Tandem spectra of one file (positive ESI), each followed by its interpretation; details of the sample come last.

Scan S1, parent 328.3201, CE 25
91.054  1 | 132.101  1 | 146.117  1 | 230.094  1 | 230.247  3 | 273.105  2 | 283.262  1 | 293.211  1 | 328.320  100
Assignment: The ion is C20H42NO2+. Elutes at 1.4 min.
Fragment ions: 91.054 C7H7+ | 132.101 C6H14NO2+ | 146.117 C7H16NO2+ | 230.247 C14H32NO+ (loss of C6H10O) | 328.320 C20H42NO2+ (precursor)

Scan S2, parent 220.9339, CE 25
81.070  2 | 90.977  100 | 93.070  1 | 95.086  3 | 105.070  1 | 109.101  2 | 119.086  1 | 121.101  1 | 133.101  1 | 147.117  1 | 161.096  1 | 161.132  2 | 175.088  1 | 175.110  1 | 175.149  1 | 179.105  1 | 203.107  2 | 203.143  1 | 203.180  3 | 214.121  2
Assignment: No confident match or formula. Elutes at 1.4 min.

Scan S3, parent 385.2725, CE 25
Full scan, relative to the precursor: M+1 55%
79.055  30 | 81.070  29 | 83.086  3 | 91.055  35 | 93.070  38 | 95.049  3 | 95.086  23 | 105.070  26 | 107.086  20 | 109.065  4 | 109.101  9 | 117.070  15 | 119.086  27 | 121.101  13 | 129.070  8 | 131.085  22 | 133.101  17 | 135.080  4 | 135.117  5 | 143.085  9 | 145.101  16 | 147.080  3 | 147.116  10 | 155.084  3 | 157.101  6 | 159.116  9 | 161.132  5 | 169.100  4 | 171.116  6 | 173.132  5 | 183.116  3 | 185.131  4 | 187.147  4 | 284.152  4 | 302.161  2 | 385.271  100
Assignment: Unassigned. Elutes at 1.4 min.

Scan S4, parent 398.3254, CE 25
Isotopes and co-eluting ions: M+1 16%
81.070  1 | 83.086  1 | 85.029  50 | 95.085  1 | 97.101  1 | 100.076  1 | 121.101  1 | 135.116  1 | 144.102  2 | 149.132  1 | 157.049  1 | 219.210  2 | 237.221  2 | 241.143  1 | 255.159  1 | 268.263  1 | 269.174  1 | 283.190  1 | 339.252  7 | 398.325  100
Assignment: CAR 16:1, C23H43NO4, [M+H]+; acylcarnitine by its class-specific fragments. Elutes at 1.4 min.
Fragment ions: 85.029 C4H5O2+ | 237.221 C16H29O+ | 339.252 C20H35O4+ (loss of C3H9N) | 398.325 C23H44NO4+ (precursor)

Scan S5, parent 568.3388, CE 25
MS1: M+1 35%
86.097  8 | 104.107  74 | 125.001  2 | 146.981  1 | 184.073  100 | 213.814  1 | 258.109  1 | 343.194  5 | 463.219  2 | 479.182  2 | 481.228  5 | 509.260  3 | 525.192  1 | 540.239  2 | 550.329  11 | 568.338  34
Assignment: Fragments are those of a lysophosphatidylcholine. Mass fits LPC 22:6, C30H50NO7P, as [M+H]+. Elutes at 1.6 min.
Fragment ions: 86.097 C5H12N+ | 104.107 C5H14NO+ | 184.073 C5H15NO4P+ | 550.329 C30H49NO6P+ (loss of H2O) | 568.338 C30H51NO7P+ (precursor)

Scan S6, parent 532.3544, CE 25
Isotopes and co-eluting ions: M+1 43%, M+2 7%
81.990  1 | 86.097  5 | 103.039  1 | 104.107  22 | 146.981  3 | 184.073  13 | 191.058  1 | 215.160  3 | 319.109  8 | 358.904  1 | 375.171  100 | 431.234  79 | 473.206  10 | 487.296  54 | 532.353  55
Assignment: Not annotated. Elutes at 1.5 min.

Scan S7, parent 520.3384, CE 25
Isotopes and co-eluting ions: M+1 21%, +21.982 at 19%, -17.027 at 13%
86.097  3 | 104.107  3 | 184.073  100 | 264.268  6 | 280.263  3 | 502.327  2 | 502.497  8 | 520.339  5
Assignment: Lipid: LPC 18:2 (C26H50NO7P, [M+H]+). Elutes at 1.5 min.
Fragment ions: 184.073 C5H15NO4P+ | 264.268 C18H34N+ | 520.339 C26H51NO7P+ (precursor)

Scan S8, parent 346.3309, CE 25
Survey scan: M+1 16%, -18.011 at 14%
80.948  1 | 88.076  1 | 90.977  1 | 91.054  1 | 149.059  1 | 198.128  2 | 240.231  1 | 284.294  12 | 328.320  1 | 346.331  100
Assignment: The ion is C20H44NO3+. Elutes at 1.5 min.
Chance of each structure for C20H43NO3 [M+H]+: 2-[2-(2-hydroxyethoxy)ethyl-tetradecylamino]ethanol, CCCCCCCCCCCCCCN(CCO)CCOCCO (0.38) | not listed (0.62)
Fragment ions: 88.076 C4H10NO+ | 91.054 C7H7+ | 284.294 C18H38NO+ (loss of C2H6O2) | 346.331 C20H44NO3+ (precursor)

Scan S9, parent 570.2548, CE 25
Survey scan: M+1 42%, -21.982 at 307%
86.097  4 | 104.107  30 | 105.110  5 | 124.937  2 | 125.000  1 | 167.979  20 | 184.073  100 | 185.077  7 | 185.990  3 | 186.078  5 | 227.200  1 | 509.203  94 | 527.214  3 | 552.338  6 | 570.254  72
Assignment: Unassigned. Elutes at 1.5 min.

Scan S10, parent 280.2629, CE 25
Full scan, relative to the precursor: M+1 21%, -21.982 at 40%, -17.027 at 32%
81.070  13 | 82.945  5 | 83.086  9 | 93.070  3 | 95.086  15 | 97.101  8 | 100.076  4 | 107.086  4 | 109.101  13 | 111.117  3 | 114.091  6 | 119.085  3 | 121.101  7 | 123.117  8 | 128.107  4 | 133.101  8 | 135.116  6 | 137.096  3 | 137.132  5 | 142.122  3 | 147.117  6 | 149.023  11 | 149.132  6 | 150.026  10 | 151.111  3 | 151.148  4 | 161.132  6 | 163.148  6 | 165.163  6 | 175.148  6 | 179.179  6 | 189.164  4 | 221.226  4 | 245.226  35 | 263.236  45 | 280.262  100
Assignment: The ion is C18H34NO+. Elutes at 1.6 min.
Fragment ions: 81.070 C6H9+ | 83.086 C6H11+ | 93.070 C7H9+ | 95.086 C7H11+ | 97.101 C7H13+ | 100.076 C5H10NO+ | 107.086 C8H11+ | 109.101 C8H13+ | 111.117 C8H15+ | 114.091 C6H12NO+ | 119.085 C9H11+ | 121.101 C9H13+ | 123.117 C9H15+ | 128.107 C7H14NO+ | 133.101 C10H13+ | 135.116 C10H15+ | 137.096 C9H13O+ | 137.132 C10H17+ | 142.122 C8H16NO+ | 147.117 C11H15+ | 149.132 C11H17+ | 151.111 C10H15O+ | 151.148 C11H19+ | 163.148 C12H19+ | 165.163 C12H21+ | 179.179 C13H23+ | 221.226 C16H29+ (loss of C2H5NO) | 245.226 C18H29+ (loss of H2O + NH3) | 263.236 C18H31O+ (loss of NH3) | 280.262 C18H34NO+ (precursor)

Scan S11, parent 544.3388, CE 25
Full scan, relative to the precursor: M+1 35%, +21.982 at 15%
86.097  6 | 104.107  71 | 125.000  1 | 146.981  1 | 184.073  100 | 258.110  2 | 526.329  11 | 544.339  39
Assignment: Fragments are those of a lysophosphatidylcholine. Mass fits LPC 20:4, C28H50NO7P, as [M+H]+. Elutes at 1.6 min.
Fragment ions: 86.097 C5H12N+ | 104.107 C5H14NO+ | 184.073 C5H15NO4P+ | 526.329 C28H49NO6P+ (loss of H2O) | 544.339 C28H51NO7P+ (precursor)

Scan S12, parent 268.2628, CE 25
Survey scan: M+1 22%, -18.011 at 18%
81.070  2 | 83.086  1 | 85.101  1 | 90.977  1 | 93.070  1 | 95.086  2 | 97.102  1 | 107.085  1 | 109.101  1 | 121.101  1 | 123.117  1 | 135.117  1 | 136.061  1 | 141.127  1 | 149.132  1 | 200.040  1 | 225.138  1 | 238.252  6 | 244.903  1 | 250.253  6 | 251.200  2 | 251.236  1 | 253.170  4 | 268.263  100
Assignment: The ion is C17H34NO+. Elutes at 1.5 min.
Fragment ions: 81.070 C6H9+ | 83.086 C6H11+ | 85.101 C6H13+ | 93.070 C7H9+ | 95.086 C7H11+ | 97.102 C7H13+ | 107.085 C8H11+ | 109.101 C8H13+ | 121.101 C9H13+ | 123.117 C9H15+ | 135.117 C10H15+ | 141.127 C9H17O+ | 238.252 C16H32N+ (loss of CH2O) | 250.253 C17H32N+ (loss of H2O) | 268.263 C17H34NO+ (precursor)

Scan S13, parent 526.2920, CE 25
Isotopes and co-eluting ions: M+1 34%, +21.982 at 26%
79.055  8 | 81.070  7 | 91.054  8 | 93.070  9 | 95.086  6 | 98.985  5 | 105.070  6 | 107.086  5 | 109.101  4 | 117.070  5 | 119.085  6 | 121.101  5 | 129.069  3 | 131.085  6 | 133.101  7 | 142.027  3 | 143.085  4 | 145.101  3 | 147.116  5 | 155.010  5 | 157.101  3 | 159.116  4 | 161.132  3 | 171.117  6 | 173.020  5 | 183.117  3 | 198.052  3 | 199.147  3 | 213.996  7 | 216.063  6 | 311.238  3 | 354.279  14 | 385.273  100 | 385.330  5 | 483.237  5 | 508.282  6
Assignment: LPE 22:6, C27H44NO7P, [M+H]+; lysophosphatidylethanolamine by its class-specific fragments. Elutes at 1.6 min.
Fragment ions: 79.055 C6H7+ | 81.070 C6H9+ | 91.054 C7H7+ | 93.070 C7H9+ | 95.086 C7H11+ | 98.985 H4O4P+ | 105.070 C8H9+ | 107.086 C8H11+ | 117.070 C9H9+ | 119.085 C9H11+ | 121.101 C9H13+ | 131.085 C10H11+ | 133.101 C10H13+ | 147.116 C11H15+ | 155.010 C3H8O5P+ | 159.116 C12H15+ | 171.117 C13H15+ | 216.063 C5H15NO6P+ | 354.279 C24H36NO+ | 385.273 C25H37O3+ | 508.282 C27H43NO6P+ (loss of H2O)

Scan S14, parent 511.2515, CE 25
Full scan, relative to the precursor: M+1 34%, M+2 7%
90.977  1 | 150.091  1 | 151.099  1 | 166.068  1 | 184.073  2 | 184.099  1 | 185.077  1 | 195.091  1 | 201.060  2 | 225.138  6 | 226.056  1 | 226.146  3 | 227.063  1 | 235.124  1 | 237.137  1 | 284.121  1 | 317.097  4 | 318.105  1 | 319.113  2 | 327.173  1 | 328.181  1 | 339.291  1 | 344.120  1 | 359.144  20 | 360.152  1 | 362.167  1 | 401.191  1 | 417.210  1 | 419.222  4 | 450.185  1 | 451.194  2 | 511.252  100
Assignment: No annotation. Elutes at 1.5 min.

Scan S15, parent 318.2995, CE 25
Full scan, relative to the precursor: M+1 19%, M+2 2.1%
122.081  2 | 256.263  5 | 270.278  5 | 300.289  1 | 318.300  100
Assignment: The ion is C18H40NO3+. Elutes at 1.5 min.
Fragment ions: 122.081 C4H12NO3+ | 256.263 C16H34NO+ (loss of C2H6O2) | 270.278 C17H36NO+ (loss of CH4O2) | 300.289 C18H38NO2+ (loss of H2O) | 318.300 C18H40NO3+ (precursor)

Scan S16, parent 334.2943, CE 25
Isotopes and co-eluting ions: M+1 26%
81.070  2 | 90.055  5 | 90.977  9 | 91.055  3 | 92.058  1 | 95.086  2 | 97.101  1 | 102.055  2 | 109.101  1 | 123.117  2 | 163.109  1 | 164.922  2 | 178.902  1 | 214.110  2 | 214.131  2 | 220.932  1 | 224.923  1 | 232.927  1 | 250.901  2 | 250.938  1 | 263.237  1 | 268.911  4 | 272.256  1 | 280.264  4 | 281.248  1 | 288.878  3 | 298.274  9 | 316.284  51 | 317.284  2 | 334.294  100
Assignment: C18H40NO4+; most likely C18H39NO4 as [M+H]+. No structure assigned. Elutes at 1.5 min.
Fragment ions: 81.070 C6H9+ | 90.055 C3H8NO2+ | 91.055 C7H7+ | 95.086 C7H11+ | 280.264 C18H34NO+ (loss of 3 H2O) | 298.274 C18H36NO2+ (loss of 2 H2O) | 316.284 C18H38NO3+ (loss of H2O) | 334.294 C18H40NO4+ (precursor)

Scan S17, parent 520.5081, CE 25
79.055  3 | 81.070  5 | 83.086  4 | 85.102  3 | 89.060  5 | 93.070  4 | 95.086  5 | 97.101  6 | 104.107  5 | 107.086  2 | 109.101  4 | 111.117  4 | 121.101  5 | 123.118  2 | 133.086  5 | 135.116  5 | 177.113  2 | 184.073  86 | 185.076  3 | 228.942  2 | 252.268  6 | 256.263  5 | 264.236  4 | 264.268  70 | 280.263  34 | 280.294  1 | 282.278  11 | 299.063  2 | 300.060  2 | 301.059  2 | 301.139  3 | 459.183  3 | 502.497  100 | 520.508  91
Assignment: ceramide; Cer 18:1;O2/16:0; C34H67NO3; [M+H-H2O]+. Elutes at 1.4 min.
Fragment ions: 81.070 C6H9+ | 95.086 C7H11+ | 97.101 C7H13+ | 121.101 C9H13+ | 135.116 C10H15+ | 252.268 C17H34N+ | 256.263 C16H34NO+ | 264.268 C18H34N+ | 280.263 C18H34NO+ | 282.278 C18H36NO+ | 502.497 C34H64NO+ (loss of H2O) | 520.508 C34H66NO2+ (precursor)

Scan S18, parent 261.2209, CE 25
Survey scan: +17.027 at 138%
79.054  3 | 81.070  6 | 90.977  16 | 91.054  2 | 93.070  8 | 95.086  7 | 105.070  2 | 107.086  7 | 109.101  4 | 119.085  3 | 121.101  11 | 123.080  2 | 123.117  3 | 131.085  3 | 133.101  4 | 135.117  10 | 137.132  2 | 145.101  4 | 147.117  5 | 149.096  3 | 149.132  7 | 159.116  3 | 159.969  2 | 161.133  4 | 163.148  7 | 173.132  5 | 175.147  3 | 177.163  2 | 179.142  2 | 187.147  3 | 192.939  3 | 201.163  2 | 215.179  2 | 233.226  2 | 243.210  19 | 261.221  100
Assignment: The ion is C18H29O+. Elutes at 1.4 min.
Fragment ions: 79.054 C6H7+ | 81.070 C6H9+ | 91.054 C7H7+ | 93.070 C7H9+ | 95.086 C7H11+ | 105.070 C8H9+ | 107.086 C8H11+ | 109.101 C8H13+ | 119.085 C9H11+ | 121.101 C9H13+ | 123.080 C8H11O+ | 123.117 C9H15+ | 131.085 C10H11+ | 133.101 C10H13+ | 135.117 C10H15+ | 137.132 C10H17+ | 145.101 C11H13+ | 147.117 C11H15+ | 149.096 C10H13O+ | 149.132 C11H17+ | 159.116 C12H15+ | 161.133 C12H17+ | 163.148 C12H19+ (loss of C6H10O) | 173.132 C13H17+ (loss of C5H12O) | 175.147 C13H19+ (loss of C5H10O) | 177.163 C13H21+ (loss of C5H8O) | 187.147 C14H19+ (loss of C4H10O) | 201.163 C15H21+ (loss of C3H8O) | 215.179 C16H23+ (loss of C2H6O) | 233.226 C17H29+ (loss of CO) | 243.210 C18H27+ (loss of H2O) | 261.221 C18H29O+ (precursor)

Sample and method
Sample origin: Homo sapiens
Acquired on: ABI Sciex 6600 TripleTOF
Material: Cultured cells
Strain: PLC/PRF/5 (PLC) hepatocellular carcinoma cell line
Genotype: circLARP2 knockout
Run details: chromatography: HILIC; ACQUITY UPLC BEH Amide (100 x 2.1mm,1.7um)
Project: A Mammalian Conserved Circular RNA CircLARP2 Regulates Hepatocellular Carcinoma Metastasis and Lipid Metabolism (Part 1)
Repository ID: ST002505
